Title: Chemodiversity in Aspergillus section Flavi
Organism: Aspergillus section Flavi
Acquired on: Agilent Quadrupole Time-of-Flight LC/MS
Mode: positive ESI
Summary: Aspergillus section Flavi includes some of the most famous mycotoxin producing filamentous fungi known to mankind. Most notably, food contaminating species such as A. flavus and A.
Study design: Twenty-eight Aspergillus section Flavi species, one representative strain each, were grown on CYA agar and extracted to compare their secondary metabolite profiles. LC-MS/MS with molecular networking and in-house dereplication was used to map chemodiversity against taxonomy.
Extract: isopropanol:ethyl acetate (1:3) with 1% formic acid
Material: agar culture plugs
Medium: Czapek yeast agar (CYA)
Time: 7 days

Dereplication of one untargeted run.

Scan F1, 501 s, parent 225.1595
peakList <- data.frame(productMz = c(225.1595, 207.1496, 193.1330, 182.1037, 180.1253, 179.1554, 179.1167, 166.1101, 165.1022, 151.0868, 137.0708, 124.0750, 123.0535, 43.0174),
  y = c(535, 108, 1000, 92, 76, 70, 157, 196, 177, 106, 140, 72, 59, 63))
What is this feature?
Composition C12H21N2O2+; not identified further. Class: Diazines. (p = 1.00).
Assigned peaks: 225.1595: C12H21N2O2+ (precursor) | 207.1496: C12H19N2O+ (H2O lost) | 193.1330: C11H17N2O+ (CH4O lost) | 179.1167: C10H15N2O+ (C2H6O lost) | 166.1101: C9H14N2O+• | 165.1022: C9H13N2O+ (C3H8O lost) | 151.0868: C8H11N2O+ (C4H10O lost) | 137.0708: C7H9N2O+ (C5H12O lost) | 124.0750: C7H10NO+ | 43.0174: C2H3O+

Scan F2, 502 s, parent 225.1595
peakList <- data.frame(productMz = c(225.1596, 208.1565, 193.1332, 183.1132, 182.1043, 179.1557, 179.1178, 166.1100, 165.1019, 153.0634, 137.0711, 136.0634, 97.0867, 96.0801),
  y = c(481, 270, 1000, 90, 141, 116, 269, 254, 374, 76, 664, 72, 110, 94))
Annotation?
Composition C12H21N2O2+; not identified further. Class: Diazines. (p = 1.00).
Assigned peaks: 225.1596: C12H21N2O2+ (precursor) | 208.1565: C12H20N2O+• | 193.1332: C11H17N2O+ (CH4O lost) | 183.1132: C9H15N2O2+ (C3H6 lost) | 182.1043: C9H14N2O2+• | 179.1178: C10H15N2O+ (C2H6O lost) | 166.1100: C9H14N2O+• | 165.1019: C9H13N2O+ (C3H8O lost) | 137.0711: C7H9N2O+ (C5H12O lost) | 96.0801: C6H10N+

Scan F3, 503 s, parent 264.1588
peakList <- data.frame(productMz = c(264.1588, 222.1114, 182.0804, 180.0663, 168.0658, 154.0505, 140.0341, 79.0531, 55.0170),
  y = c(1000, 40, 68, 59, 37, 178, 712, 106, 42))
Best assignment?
C15H22NO3+; most likely C15H21NO3 as [M+H]+. No structure assigned. (p = 0.94).
Assigned peaks: 264.1588: C15H22NO3+ (precursor) | 222.1114: C12H16NO3+ (C3H6 lost) | 182.0804: C9H12NO3+ (C6H10 lost) | 168.0658: C8H10NO3+ (C7H12 lost) | 154.0505: C7H8NO3+ | 140.0341: C6H6NO3+ | 79.0531: C6H7+ | 55.0170: C3H3O+
Possible structures for C15H21NO3 [M+H]+ (probability): Pyridoxatin, C=CC1CC(C)CC(C)C1c1c(O)ccn(O)c1=O, p=0.38 | CC1CCC2C(C1)c1c(ccn(O)c1=O)OC2(C)C, p=0.11 | C=C(C)C1CCC(C)CC1c1c(O)ccn(O)c1=O, p=0.07 | CC1CC(C)C2c3c(ccn(O)c3=O)OC(C)C2C1 (in silico), p=0.05 | something else, p=0.39

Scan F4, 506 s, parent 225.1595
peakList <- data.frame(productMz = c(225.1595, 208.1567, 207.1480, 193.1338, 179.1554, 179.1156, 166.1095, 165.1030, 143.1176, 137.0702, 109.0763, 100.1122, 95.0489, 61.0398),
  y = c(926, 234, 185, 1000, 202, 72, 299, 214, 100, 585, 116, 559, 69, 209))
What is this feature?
Composition C12H21N2O2+; not identified further. Class: Diazines. (p = 1.00).
Assigned peaks: 225.1595: C12H21N2O2+ (precursor) | 208.1567: C12H20N2O+• | 207.1480: C12H19N2O+ (H2O lost) | 193.1338: C11H17N2O+ (CH4O lost) | 166.1095: C9H14N2O+• | 143.1176: C7H15N2O+ (C5H6O lost) | 137.0702: C7H9N2O+ (C5H12O lost) | 109.0763: C6H9N2+ | 100.1122: C6H14N+ | 95.0489: C6H7O+

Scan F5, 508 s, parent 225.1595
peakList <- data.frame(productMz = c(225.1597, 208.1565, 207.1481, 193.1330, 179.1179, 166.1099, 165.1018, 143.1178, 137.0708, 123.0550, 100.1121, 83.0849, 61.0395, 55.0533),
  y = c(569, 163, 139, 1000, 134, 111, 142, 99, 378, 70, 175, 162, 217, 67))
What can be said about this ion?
Composition C12H21N2O2+; not identified further. Class: Diazines. (p = 1.00).
Assigned peaks: 225.1597: C12H21N2O2+ (precursor) | 208.1565: C12H20N2O+• | 207.1481: C12H19N2O+ (H2O lost) | 193.1330: C11H17N2O+ (CH4O lost) | 179.1179: C10H15N2O+ (C2H6O lost) | 166.1099: C9H14N2O+• | 165.1018: C9H13N2O+ (C3H8O lost) | 143.1178: C7H15N2O+ (C5H6O lost) | 137.0708: C7H9N2O+ (C5H12O lost) | 123.0550: C6H7N2O+ | 100.1121: C6H14N+ | 83.0849: C6H11+ | 55.0533: C4H7+

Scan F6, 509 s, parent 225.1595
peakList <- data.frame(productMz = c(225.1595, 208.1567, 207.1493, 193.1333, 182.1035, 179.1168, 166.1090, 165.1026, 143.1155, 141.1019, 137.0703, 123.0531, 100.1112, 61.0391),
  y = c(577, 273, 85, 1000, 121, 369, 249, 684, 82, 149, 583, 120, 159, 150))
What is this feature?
Composition C12H21N2O2+; not identified further. Class: Diazines. (p = 1.00).
Assigned peaks: 225.1595: C12H21N2O2+ (precursor) | 208.1567: C12H20N2O+• | 207.1493: C12H19N2O+ (H2O lost) | 193.1333: C11H17N2O+ (CH4O lost) | 179.1168: C10H15N2O+ (C2H6O lost) | 166.1090: C9H14N2O+• | 165.1026: C9H13N2O+ (C3H8O lost) | 141.1019: C7H13N2O+ (C5H8O lost) | 137.0703: C7H9N2O+ (C5H12O lost) | 100.1112: C6H14N+

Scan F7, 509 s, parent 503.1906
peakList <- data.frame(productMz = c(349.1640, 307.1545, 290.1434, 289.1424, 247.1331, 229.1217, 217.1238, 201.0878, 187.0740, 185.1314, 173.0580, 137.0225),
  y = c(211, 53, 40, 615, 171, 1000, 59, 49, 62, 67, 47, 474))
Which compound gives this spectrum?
Composition C26H31O10+; not identified further. (p = 0.96).
Assigned peaks: 349.1640: C19H25O6+ | 307.1545: C17H23O5+ | 289.1424: C17H21O4+ | 247.1331: C15H19O3+ | 229.1217: C15H17O2+ | 187.0740: C12H11O2+ | 185.1314: C14H17+ | 137.0225: C7H5O3+

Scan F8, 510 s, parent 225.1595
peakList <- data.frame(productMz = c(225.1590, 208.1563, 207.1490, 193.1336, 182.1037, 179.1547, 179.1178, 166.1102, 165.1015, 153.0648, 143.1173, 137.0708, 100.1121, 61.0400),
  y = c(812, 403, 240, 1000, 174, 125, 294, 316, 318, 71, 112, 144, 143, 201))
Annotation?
Composition C12H21N2O2+; not identified further. Class: Diazines. (p = 1.00).
Assigned peaks: 225.1590: C12H21N2O2+ (precursor) | 208.1563: C12H20N2O+• | 207.1490: C12H19N2O+ (H2O lost) | 193.1336: C11H17N2O+ (CH4O lost) | 182.1037: C9H14N2O2+• | 179.1547: C11H19N2+ (CH2O2 lost) | 179.1178: C10H15N2O+ (C2H6O lost) | 166.1102: C9H14N2O+• | 165.1015: C9H13N2O+ (C3H8O lost) | 153.0648: C7H9N2O2+ (C5H12 lost) | 143.1173: C7H15N2O+ (C5H6O lost) | 137.0708: C7H9N2O+ (C5H12O lost) | 100.1121: C6H14N+
